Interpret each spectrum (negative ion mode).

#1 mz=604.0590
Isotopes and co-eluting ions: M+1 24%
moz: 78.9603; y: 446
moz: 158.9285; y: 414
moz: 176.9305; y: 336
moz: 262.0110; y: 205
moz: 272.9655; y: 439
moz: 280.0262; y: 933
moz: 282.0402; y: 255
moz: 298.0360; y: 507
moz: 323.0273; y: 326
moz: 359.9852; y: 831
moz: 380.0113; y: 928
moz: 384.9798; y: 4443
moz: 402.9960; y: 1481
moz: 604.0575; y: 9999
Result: Ion C17H24N3O17P2-, likely [M-H]- of C17H25N3O17P2; structure open. Eluted at 455 s.
Peak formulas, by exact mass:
  m/z 78.9603 O3P-
  m/z 604.0575 C17H24N3O17P2- (precursor)
Ranked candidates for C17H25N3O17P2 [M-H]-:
  CC(=O)NC1C(OP(=O)(O)OP(=O)(O)OCC2OC(n3ccc(=O)[nH]c3=O)C(O)C2O)OC(CO)C(=O)C1O (in silico): 0.20
  none of these: 0.80

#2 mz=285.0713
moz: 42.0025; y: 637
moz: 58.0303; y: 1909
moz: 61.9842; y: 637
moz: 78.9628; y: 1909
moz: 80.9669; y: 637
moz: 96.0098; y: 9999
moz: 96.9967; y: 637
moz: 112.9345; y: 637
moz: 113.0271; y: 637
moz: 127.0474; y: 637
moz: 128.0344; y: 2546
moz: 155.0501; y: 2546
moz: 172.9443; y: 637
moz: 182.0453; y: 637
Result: Best ion formula, uncertain: C11H13N2O7-. Eluted at 457 s.
Peak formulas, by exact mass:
  m/z 58.0303 C2H4NO-
  m/z 96.0098 C4H2NO2- (C7H11NO5 lost)
  m/z 128.0344 C5H6NO3- (C6H7NO4 lost)
  m/z 182.0453 C8H8NO4- (C3H5NO3 lost)

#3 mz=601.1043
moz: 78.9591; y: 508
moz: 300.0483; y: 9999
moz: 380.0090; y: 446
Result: Composition C16H31N2O18P2-; not identified further. Eluted at 458 s.
Peak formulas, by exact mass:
  m/z 78.9591 O3P-
  m/z 300.0483 C8H15NO9P-

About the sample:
Species: Homo sapiens
Instrument: ABI Sciex 6600 TripleTOF
Preparation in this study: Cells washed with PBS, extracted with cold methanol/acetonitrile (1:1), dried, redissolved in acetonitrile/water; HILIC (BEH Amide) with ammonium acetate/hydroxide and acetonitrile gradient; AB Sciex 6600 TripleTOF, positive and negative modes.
Genotype: circLARP2 knockout
Material: Cultured cells
Strain: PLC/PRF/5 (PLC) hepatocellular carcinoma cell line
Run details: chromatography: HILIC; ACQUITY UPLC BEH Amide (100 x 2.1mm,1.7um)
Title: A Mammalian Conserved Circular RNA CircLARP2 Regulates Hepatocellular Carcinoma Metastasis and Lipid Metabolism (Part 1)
